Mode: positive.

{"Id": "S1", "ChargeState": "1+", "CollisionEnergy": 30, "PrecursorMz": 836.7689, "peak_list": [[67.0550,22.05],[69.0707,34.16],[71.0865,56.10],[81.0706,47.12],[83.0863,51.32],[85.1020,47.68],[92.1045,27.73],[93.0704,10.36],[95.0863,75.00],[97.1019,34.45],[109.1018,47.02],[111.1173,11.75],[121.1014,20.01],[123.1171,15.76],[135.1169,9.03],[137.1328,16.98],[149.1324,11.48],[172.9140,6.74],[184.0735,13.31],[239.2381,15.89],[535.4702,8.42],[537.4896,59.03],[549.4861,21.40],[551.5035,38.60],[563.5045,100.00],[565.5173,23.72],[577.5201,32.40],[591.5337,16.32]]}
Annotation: [M+NH4]+ of TG 49:1, C52H98O6 (rule-based lipid annotation). RT 3.6 min.
Peak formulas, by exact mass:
67.0550 = C5H7+
69.0707 = C5H9+
71.0865 = C5H11+
81.0706 = C6H9+
83.0863 = C6H11+
85.1020 = C6H13+
93.0704 = C7H9+
95.0863 = C7H11+
97.1019 = C7H13+
109.1018 = C8H13+
111.1173 = C8H15+
121.1014 = C9H13+
123.1171 = C9H15+
135.1169 = C10H15+
137.1328 = C10H17+
149.1324 = C11H17+
239.2381 = C16H31O+
537.4896 = C34H65O4+
563.5045 = C36H67O4+
577.5201 = C37H69O4+

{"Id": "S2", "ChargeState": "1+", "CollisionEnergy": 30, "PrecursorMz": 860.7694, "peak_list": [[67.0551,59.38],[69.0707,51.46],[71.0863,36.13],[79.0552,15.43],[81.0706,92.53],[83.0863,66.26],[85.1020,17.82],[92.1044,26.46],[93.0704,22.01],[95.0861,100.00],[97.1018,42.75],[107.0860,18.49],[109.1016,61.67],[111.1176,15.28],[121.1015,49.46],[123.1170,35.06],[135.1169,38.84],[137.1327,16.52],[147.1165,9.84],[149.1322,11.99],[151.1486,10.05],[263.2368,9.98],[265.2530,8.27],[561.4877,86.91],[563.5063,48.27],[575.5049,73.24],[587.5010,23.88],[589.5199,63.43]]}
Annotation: Level 3: TG 51:3 | C54H98O6 | [M+NH4]+. Sum composition; the individual chains are not resolved. RT 3.6 min.
Peak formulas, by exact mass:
67.0551 = C5H7+
69.0707 = C5H9+
71.0863 = C5H11+
79.0552 = C6H7+
81.0706 = C6H9+
83.0863 = C6H11+
85.1020 = C6H13+
93.0704 = C7H9+
95.0861 = C7H11+
97.1018 = C7H13+
107.0860 = C8H11+
109.1016 = C8H13+
111.1176 = C8H15+
121.1015 = C9H13+
123.1170 = C9H15+
135.1169 = C10H15+
137.1327 = C10H17+
151.1486 = C11H19+
265.2530 = C18H33O+
563.5063 = C36H67O4+
575.5049 = C37H67O4+
589.5199 = C38H69O4+

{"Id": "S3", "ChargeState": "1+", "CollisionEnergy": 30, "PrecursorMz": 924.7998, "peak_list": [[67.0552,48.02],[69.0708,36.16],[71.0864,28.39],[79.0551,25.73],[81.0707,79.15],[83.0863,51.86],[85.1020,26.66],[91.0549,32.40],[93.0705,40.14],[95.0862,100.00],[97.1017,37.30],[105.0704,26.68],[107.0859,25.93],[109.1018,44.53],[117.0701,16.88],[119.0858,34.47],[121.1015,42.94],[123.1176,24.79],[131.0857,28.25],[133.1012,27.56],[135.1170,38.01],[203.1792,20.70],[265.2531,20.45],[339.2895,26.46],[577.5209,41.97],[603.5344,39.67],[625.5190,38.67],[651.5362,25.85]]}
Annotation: triacylglycerol; TG 56:6; C59H102O6; [M+NH4]+. RT 3.6 min.
Peak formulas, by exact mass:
67.0552 = C5H7+
69.0708 = C5H9+
71.0864 = C5H11+
79.0551 = C6H7+
81.0707 = C6H9+
83.0863 = C6H11+
85.1020 = C6H13+
91.0549 = C7H7+
93.0705 = C7H9+
95.0862 = C7H11+
97.1017 = C7H13+
105.0704 = C8H9+
107.0859 = C8H11+
109.1018 = C8H13+
117.0701 = C9H9+
119.0858 = C9H11+
121.1015 = C9H13+
123.1176 = C9H15+
131.0857 = C10H11+
133.1012 = C10H13+
135.1170 = C10H15+
265.2531 = C18H33O+
577.5209 = C37H69O4+
651.5362 = C43H71O4+

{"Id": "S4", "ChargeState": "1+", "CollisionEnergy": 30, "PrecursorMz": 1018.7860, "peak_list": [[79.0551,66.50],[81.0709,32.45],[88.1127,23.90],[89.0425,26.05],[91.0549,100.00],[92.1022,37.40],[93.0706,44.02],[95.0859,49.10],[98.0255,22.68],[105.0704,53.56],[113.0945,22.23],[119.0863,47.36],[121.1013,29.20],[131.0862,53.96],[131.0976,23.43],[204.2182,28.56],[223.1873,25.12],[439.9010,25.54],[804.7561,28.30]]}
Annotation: Ion formula C65H105NNaO6+; adduct and structure open. Another ion of the same compound would help confirm this. (p = 0.98). RT 3.5 min.
Peak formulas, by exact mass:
79.0551 = C6H7+
81.0709 = C6H9+
88.1127 = C5H14N+
91.0549 = C7H7+
93.0706 = C7H9+
95.0859 = C7H11+
105.0704 = C8H9+
119.0863 = C9H11+
121.1013 = C9H13+
131.0862 = C10H11+

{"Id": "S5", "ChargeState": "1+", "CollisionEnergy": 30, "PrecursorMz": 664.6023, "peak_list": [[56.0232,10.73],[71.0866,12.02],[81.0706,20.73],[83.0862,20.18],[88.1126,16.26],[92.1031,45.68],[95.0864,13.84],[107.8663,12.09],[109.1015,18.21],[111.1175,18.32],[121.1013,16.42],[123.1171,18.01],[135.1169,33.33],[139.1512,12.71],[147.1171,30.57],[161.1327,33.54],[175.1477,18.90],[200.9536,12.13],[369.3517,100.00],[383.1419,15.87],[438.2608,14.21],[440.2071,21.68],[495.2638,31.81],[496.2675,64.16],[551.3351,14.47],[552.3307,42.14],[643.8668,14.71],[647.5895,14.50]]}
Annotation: Ion formula C45H78NO2+; adduct and structure open. Likely class: Steroids and steroid derivatives. (p = 1.00). RT 3.6 min.
Peak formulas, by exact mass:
71.0866 = C5H11+
81.0706 = C6H9+
83.0862 = C6H11+
95.0864 = C7H11+
109.1015 = C8H13+
111.1175 = C8H15+
121.1013 = C9H13+
123.1171 = C9H15+
135.1169 = C10H15+
147.1171 = C11H15+
161.1327 = C12H17+
369.3517 = C27H45+

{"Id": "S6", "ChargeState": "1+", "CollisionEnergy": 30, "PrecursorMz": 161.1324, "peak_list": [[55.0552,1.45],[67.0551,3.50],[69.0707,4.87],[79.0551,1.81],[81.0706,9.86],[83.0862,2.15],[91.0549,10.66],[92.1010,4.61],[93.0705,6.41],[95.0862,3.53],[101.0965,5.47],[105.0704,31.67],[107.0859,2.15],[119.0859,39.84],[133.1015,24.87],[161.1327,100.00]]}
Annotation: Ion formula C12H17+; adduct and structure open. (p = 0.99). RT 3.6 min.
Peak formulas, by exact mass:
67.0551 = C5H7+ (loss of C7H10)
69.0707 = C5H9+ (loss of C7H8)
79.0551 = C6H7+ (loss of C6H10)
81.0706 = C6H9+ (loss of C6H8)
83.0862 = C6H11+ (loss of C6H6)
91.0549 = C7H7+ (loss of C5H10)
93.0705 = C7H9+ (loss of C5H8)
95.0862 = C7H11+ (loss of C5H6)
105.0704 = C8H9+ (loss of C4H8)
107.0859 = C8H11+ (loss of C4H6)
119.0859 = C9H11+ (loss of C3H6)
133.1015 = C10H13+ (loss of C2H4)
161.1327 = precursor

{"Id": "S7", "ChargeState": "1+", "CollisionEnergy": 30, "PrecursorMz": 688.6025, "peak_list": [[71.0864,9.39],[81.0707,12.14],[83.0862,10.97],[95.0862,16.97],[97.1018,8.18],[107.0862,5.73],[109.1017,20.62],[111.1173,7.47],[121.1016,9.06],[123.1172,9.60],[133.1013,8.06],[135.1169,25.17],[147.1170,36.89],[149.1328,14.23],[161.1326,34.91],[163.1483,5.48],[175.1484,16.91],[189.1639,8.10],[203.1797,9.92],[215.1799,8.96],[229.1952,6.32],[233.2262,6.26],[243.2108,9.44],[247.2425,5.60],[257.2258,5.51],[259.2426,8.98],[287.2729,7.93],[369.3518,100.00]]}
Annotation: Fragments are those of a cholesteryl ester. Mass fits CE 20:5, C47H74O2, as [M+NH4]+. RT 3.5 min.
Peak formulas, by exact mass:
71.0864 = C5H11+
81.0707 = C6H9+
83.0862 = C6H11+
95.0862 = C7H11+
97.1018 = C7H13+
107.0862 = C8H11+
109.1017 = C8H13+
111.1173 = C8H15+
121.1016 = C9H13+
123.1172 = C9H15+
133.1013 = C10H13+
135.1169 = C10H15+
147.1170 = C11H15+
149.1328 = C11H17+
161.1326 = C12H17+
163.1483 = C12H19+
175.1484 = C13H19+
189.1639 = C14H21+
203.1797 = C15H23+
215.1799 = C16H23+
229.1952 = C17H25+
243.2108 = C18H27+
247.2425 = C18H31+
259.2426 = C19H31+
369.3518 = C27H45+

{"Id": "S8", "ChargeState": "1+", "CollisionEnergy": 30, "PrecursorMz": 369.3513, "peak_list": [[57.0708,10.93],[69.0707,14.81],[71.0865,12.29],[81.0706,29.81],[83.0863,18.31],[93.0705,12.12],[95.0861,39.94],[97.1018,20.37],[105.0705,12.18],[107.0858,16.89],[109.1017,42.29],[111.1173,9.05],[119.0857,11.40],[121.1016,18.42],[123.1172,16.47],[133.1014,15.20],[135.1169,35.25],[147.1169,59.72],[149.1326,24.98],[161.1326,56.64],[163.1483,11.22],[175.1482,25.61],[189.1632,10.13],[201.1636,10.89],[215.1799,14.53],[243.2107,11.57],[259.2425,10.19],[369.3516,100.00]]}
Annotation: Ion formula C27H45+; adduct and structure open. Likely class: Steroids and steroid derivatives. May be an in-source fragment. (p = 1.00). RT 3.6 min.
Peak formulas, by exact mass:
57.0708 = C4H9+
69.0707 = C5H9+
71.0865 = C5H11+
81.0706 = C6H9+
83.0863 = C6H11+
93.0705 = C7H9+
95.0861 = C7H11+
97.1018 = C7H13+
105.0705 = C8H9+
107.0858 = C8H11+
109.1017 = C8H13+
111.1173 = C8H15+
119.0857 = C9H11+
121.1016 = C9H13+
123.1172 = C9H15+
133.1014 = C10H13+
135.1169 = C10H15+
147.1169 = C11H15+
149.1326 = C11H17+
161.1326 = C12H17+
163.1483 = C12H19+
175.1482 = C13H19+ (loss of C14H26)
215.1799 = C16H23+ (loss of C11H22)
259.2425 = C19H31+ (loss of C8H14)
369.3516 = precursor

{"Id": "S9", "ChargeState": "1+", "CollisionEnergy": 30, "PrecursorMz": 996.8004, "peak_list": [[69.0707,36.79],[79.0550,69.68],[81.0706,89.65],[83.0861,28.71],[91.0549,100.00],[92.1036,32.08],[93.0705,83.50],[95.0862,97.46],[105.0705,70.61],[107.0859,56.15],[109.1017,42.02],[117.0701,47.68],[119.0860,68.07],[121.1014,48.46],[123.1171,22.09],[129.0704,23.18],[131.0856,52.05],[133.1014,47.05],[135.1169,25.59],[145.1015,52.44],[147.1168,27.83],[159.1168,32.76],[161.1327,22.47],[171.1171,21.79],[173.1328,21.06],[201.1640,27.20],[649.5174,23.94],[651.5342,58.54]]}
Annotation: [M+NH4]+ of TG 62:12, C65H102O6 (rule-based lipid annotation). RT 3.5 min.
Peak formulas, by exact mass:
69.0707 = C5H9+
79.0550 = C6H7+
81.0706 = C6H9+
83.0861 = C6H11+
91.0549 = C7H7+
93.0705 = C7H9+
95.0862 = C7H11+
105.0705 = C8H9+
107.0859 = C8H11+
109.1017 = C8H13+
117.0701 = C9H9+
119.0860 = C9H11+
121.1014 = C9H13+
123.1171 = C9H15+
129.0704 = C10H9+
131.0856 = C10H11+
133.1014 = C10H13+
135.1169 = C10H15+
145.1015 = C11H13+
147.1168 = C11H15+
159.1168 = C12H15+
161.1327 = C12H17+
171.1171 = C13H15+
173.1328 = C13H17+
201.1640 = C15H21+

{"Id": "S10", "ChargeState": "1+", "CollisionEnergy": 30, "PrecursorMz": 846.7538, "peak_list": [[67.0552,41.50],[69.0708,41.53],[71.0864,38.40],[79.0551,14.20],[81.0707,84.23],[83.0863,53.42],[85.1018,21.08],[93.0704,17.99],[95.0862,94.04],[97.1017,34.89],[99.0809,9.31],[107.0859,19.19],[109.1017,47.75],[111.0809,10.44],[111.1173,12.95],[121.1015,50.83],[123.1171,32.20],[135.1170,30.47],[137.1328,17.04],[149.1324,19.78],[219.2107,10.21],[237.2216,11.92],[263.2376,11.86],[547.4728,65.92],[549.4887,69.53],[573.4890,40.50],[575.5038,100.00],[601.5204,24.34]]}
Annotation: Lipid: TG 50:3 (C53H96O6, [M+NH4]+). RT 3.5 min.
Peak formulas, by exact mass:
67.0552 = C5H7+
69.0708 = C5H9+
71.0864 = C5H11+
79.0551 = C6H7+
81.0707 = C6H9+
83.0863 = C6H11+
85.1018 = C6H13+
93.0704 = C7H9+
95.0862 = C7H11+
97.1017 = C7H13+
99.0809 = C6H11O+
107.0859 = C8H11+
109.1017 = C8H13+
111.0809 = C7H11O+
111.1173 = C8H15+
121.1015 = C9H13+
123.1171 = C9H15+
135.1170 = C10H15+
137.1328 = C10H17+
149.1324 = C11H17+
237.2216 = C16H29O+
263.2376 = C18H31O+
547.4728 = C35H63O4+
549.4887 = C35H65O4+
573.4890 = C37H65O4+
575.5038 = C37H67O4+
601.5204 = C39H69O4+

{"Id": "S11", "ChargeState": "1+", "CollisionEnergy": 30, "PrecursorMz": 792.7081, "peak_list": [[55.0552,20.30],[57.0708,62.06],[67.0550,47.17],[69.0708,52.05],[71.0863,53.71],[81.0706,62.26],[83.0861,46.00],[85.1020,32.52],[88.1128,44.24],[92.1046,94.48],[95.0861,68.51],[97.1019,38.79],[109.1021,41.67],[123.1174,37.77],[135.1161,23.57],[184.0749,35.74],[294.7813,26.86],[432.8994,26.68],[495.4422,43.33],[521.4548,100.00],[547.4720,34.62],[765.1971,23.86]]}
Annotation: The ion is best explained as C49H94NO6+. RT 3.5 min.
Peak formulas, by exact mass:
55.0552 = C4H7+
57.0708 = C4H9+
67.0550 = C5H7+
69.0708 = C5H9+
71.0863 = C5H11+
81.0706 = C6H9+
83.0861 = C6H11+
85.1020 = C6H13+
88.1128 = C5H14N+
95.0861 = C7H11+
97.1019 = C7H13+
109.1021 = C8H13+
123.1174 = C9H15+
184.0749 = C9H12O4+•
495.4422 = C31H59O4+

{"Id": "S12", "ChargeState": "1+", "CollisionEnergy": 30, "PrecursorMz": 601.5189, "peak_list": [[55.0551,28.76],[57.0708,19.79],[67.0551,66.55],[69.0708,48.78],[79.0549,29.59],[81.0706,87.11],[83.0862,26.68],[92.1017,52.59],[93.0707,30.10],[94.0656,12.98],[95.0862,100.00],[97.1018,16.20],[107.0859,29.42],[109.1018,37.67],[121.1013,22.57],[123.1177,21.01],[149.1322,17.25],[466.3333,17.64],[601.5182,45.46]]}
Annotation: Ion formula C39H69O4+; adduct and structure open. Likely class: Glycerolipids. (p = 0.99). RT 3.6 min.
Peak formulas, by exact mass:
55.0551 = C4H7+
57.0708 = C4H9+
67.0551 = C5H7+
69.0708 = C5H9+
79.0549 = C6H7+
81.0706 = C6H9+
83.0862 = C6H11+
93.0707 = C7H9+
95.0862 = C7H11+
97.1018 = C7H13+
107.0859 = C8H11+
109.1018 = C8H13+
121.1013 = C9H13+
123.1177 = C9H15+
601.5182 = precursor

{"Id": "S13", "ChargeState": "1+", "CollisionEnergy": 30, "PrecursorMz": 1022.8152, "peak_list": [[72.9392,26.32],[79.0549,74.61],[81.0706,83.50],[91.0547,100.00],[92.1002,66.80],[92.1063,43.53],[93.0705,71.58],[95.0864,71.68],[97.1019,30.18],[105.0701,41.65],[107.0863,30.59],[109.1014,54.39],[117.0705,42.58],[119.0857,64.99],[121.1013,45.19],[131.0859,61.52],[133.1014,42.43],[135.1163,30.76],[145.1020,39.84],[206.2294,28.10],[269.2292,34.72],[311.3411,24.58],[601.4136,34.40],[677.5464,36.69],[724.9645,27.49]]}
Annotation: Ion formula C65H109NNaO6+; adduct and structure open. Another ion of the same compound would help confirm this. (p = 0.96). RT 3.5 min.
Peak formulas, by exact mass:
79.0549 = C6H7+
81.0706 = C6H9+
91.0547 = C7H7+
93.0705 = C7H9+
95.0864 = C7H11+
97.1019 = C7H13+
105.0701 = C8H9+
107.0863 = C8H11+
109.1014 = C8H13+
117.0705 = C9H9+
119.0857 = C9H11+
121.1013 = C9H13+
131.0859 = C10H11+
133.1014 = C10H13+
145.1020 = C11H13+
269.2292 = C20H29+

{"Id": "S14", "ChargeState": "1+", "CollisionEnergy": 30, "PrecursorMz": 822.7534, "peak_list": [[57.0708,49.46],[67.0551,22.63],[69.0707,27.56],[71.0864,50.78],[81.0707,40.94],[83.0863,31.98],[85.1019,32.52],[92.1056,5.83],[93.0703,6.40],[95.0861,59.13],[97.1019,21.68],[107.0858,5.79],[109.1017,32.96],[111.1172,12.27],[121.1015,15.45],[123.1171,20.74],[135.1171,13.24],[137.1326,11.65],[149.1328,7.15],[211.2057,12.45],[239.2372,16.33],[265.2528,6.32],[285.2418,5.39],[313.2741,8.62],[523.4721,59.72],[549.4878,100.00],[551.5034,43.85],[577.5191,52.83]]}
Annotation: Level 3: TG 48:1 | C51H96O6 | [M+NH4]+. RT 3.6 min.
Peak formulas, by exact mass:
57.0708 = C4H9+
67.0551 = C5H7+
69.0707 = C5H9+
71.0864 = C5H11+
81.0707 = C6H9+
83.0863 = C6H11+
85.1019 = C6H13+
93.0703 = C7H9+
95.0861 = C7H11+
97.1019 = C7H13+
107.0858 = C8H11+
109.1017 = C8H13+
111.1172 = C8H15+
121.1015 = C9H13+
123.1171 = C9H15+
135.1171 = C10H15+
137.1326 = C10H17+
149.1328 = C11H17+
211.2057 = C14H27O+
239.2372 = C16H31O+
265.2528 = C18H33O+
313.2741 = C19H37O3+

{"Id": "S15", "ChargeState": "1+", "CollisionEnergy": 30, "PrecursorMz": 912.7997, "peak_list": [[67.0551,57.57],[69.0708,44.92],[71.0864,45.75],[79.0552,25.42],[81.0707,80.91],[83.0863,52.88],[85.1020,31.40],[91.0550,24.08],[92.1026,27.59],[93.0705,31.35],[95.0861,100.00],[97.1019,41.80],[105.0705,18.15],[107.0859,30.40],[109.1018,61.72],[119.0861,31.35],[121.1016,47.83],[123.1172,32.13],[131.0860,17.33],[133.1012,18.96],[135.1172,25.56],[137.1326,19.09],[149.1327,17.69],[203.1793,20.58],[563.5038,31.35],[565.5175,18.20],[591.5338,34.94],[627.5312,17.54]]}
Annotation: Ion formula C56H107NNaO6+; adduct and structure open. Another ion of the same compound would help confirm this. (p = 0.96). RT 3.6 min.
Peak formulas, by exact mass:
67.0551 = C5H7+
69.0708 = C5H9+
71.0864 = C5H11+
79.0552 = C6H7+
81.0707 = C6H9+
83.0863 = C6H11+
85.1020 = C6H13+
91.0550 = C7H7+
93.0705 = C7H9+
95.0861 = C7H11+
97.1019 = C7H13+
105.0705 = C8H9+
107.0859 = C8H11+
109.1018 = C8H13+
119.0861 = C9H11+
121.1016 = C9H13+
123.1172 = C9H15+
131.0860 = C10H11+
133.1012 = C10H13+
135.1172 = C10H15+
137.1326 = C10H17+
149.1327 = C11H17+
565.5175 = C34H70NaO4+
591.5338 = C36H72NaO4+

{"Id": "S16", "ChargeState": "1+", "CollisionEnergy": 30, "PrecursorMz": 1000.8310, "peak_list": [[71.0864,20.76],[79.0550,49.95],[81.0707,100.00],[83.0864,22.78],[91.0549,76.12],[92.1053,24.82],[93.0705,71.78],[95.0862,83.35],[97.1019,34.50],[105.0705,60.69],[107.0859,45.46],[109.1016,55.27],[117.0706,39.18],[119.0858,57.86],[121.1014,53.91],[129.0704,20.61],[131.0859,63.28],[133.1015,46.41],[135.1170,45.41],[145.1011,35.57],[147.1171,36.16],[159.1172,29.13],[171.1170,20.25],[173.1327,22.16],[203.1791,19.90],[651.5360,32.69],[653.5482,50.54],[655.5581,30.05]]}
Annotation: Ion formula C65H110NO6+; adduct and structure open. Likely class: Glycerolipids. (p = 0.98). RT 3.6 min.
Peak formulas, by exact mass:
71.0864 = C5H11+
79.0550 = C6H7+
81.0707 = C6H9+
83.0864 = C6H11+
91.0549 = C7H7+
93.0705 = C7H9+
95.0862 = C7H11+
97.1019 = C7H13+
105.0705 = C8H9+
107.0859 = C8H11+
109.1016 = C8H13+
117.0706 = C9H9+
119.0858 = C9H11+
121.1014 = C9H13+
129.0704 = C10H9+
131.0859 = C10H11+
133.1015 = C10H13+
135.1170 = C10H15+
145.1011 = C11H13+
147.1171 = C11H15+
159.1172 = C12H15+
171.1170 = C13H15+
173.1327 = C13H17+
651.5360 = C43H71O4+
655.5581 = C42H73NO4+•

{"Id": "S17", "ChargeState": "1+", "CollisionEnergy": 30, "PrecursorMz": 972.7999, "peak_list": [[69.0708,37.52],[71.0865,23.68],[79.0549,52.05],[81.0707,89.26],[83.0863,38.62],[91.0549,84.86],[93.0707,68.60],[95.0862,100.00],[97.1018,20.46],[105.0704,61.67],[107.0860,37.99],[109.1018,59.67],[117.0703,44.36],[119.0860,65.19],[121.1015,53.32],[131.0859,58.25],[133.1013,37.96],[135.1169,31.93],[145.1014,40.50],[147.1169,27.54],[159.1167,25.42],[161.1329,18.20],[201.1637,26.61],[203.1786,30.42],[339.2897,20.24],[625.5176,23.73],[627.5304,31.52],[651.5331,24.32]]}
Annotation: Lipid: TG 60:10 (C63H102O6, [M+NH4]+). RT 3.5 min.
Peak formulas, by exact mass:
69.0708 = C5H9+
71.0865 = C5H11+
79.0549 = C6H7+
81.0707 = C6H9+
83.0863 = C6H11+
91.0549 = C7H7+
93.0707 = C7H9+
95.0862 = C7H11+
97.1018 = C7H13+
105.0704 = C8H9+
107.0860 = C8H11+
109.1018 = C8H13+
117.0703 = C9H9+
119.0860 = C9H11+
121.1015 = C9H13+
131.0859 = C10H11+
133.1013 = C10H13+
135.1169 = C10H15+
145.1014 = C11H13+
147.1169 = C11H15+
159.1167 = C12H15+
161.1329 = C12H17+
339.2897 = C21H39O3+

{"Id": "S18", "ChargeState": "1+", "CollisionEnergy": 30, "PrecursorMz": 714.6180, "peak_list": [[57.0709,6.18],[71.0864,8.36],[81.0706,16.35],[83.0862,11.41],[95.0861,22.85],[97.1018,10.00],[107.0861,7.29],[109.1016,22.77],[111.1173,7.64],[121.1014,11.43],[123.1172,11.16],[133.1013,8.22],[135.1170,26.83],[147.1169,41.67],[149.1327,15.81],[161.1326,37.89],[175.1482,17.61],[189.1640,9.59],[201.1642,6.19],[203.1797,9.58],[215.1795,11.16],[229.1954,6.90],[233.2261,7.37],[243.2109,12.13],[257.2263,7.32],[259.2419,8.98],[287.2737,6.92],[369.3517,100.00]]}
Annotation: [M+NH4]+ of CE 22:6, C49H76O2 (rule-based lipid annotation). RT 3.5 min.
Peak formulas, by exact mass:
57.0709 = C4H9+
71.0864 = C5H11+
81.0706 = C6H9+
83.0862 = C6H11+
95.0861 = C7H11+
97.1018 = C7H13+
107.0861 = C8H11+
109.1016 = C8H13+
111.1173 = C8H15+
121.1014 = C9H13+
123.1172 = C9H15+
133.1013 = C10H13+
135.1170 = C10H15+
147.1169 = C11H15+
149.1327 = C11H17+
161.1326 = C12H17+
175.1482 = C13H19+
189.1640 = C14H21+
201.1642 = C15H21+
203.1797 = C15H23+
215.1795 = C16H23+
229.1954 = C17H25+
243.2109 = C18H27+
287.2737 = C21H35+
369.3517 = C27H45+

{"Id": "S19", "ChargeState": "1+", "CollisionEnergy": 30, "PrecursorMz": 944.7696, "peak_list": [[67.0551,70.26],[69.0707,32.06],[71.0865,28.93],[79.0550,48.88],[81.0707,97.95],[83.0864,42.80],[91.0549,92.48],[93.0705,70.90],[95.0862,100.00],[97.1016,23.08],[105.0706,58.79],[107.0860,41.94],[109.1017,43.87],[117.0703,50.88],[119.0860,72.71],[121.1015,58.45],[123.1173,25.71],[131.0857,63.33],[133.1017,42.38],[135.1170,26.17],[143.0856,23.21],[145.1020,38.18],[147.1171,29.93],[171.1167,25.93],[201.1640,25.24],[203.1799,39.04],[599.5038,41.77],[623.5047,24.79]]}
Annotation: Ion C61H102NO6+, likely [M+NH4]+ of C61H98O6; structure open. Likely class: Glycerolipids. (p = 0.96). RT 3.5 min.
Peak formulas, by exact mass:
67.0551 = C5H7+
69.0707 = C5H9+
71.0865 = C5H11+
79.0550 = C6H7+
81.0707 = C6H9+
83.0864 = C6H11+
91.0549 = C7H7+
93.0705 = C7H9+
95.0862 = C7H11+
97.1016 = C7H13+
105.0706 = C8H9+
107.0860 = C8H11+
109.1017 = C8H13+
117.0703 = C9H9+
119.0860 = C9H11+
121.1015 = C9H13+
123.1173 = C9H15+
131.0857 = C10H11+
133.1017 = C10H13+
135.1170 = C10H15+
143.0856 = C11H11+
145.1020 = C11H13+
147.1171 = C11H15+
201.1640 = C15H21+
203.1799 = C15H23+
599.5038 = C39H67O4+
623.5047 = C41H67O4+

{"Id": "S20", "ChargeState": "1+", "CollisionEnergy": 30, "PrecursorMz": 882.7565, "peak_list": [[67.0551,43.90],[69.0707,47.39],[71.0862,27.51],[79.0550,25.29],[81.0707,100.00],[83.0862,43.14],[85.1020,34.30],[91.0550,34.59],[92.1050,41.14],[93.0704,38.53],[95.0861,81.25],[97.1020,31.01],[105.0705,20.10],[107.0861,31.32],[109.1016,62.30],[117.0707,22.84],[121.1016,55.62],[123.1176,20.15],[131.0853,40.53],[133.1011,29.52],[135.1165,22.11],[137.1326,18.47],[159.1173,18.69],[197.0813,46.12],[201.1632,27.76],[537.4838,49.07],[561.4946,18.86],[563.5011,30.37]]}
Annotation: Ion C56H100NO6+, likely [M+NH4]+ of C56H96O6; structure open. Likely class: Glycerolipids. (p = 0.91). RT 3.5 min.
Peak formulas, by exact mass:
67.0551 = C5H7+
69.0707 = C5H9+
71.0862 = C5H11+
79.0550 = C6H7+
81.0707 = C6H9+
83.0862 = C6H11+
85.1020 = C6H13+
91.0550 = C7H7+
93.0704 = C7H9+
95.0861 = C7H11+
97.1020 = C7H13+
105.0705 = C8H9+
107.0861 = C8H11+
109.1016 = C8H13+
117.0707 = C9H9+
121.1016 = C9H13+
123.1176 = C9H15+
131.0853 = C10H11+
133.1011 = C10H13+
137.1326 = C10H17+
159.1173 = C12H15+
197.0813 = C10H13O4+
561.4946 = C39H63NO+•

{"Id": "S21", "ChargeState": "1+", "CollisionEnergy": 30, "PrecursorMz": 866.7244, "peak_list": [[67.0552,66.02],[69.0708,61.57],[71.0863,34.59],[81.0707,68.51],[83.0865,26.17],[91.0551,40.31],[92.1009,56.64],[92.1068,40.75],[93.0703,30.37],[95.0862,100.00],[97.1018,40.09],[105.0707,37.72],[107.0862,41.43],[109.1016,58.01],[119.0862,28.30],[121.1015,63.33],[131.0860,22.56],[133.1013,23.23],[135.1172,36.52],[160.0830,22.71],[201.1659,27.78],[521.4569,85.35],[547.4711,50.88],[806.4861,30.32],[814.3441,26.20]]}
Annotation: Tentative composition C55H96NO6+. RT 3.5 min.
Peak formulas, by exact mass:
67.0552 = C5H7+
69.0708 = C5H9+
71.0863 = C5H11+
81.0707 = C6H9+
83.0865 = C6H11+
91.0551 = C7H7+
93.0703 = C7H9+
95.0862 = C7H11+
97.1018 = C7H13+
105.0707 = C8H9+
107.0862 = C8H11+
109.1016 = C8H13+
119.0862 = C9H11+
121.1015 = C9H13+
131.0860 = C10H11+
133.1013 = C10H13+
135.1172 = C10H15+
201.1659 = C15H21+
521.4569 = C33H61O4+

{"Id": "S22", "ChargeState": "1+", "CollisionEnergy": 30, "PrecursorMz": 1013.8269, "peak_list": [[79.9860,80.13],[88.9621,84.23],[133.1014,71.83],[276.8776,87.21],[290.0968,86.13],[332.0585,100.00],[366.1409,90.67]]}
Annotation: Ion formula C65H109N2O6+; adduct and structure open. Another ion of the same compound would help confirm this. (p = 0.98). RT 3.6 min.
Peak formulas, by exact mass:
133.1014 = C10H13+
290.0968 = C22H12N+
332.0585 = C19H10NO5+
366.1409 = C29H18+•

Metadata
Organism: Homo sapiens
Mass spectrometer: Thermo Q Exactive Orbitrap
Run details: material: melanoma cells; method: positive ion mode, C18 reversed phase; extract: methanol; strain: A375; chromatography: Reversed phase; Phenomenex Kinetex C18 (30 x 2.1mm,1.7 um)
Study: Ranolazine induced metabolic rewiring improves melanoma responses to targeted therapy and immunotherapy - lipidomics
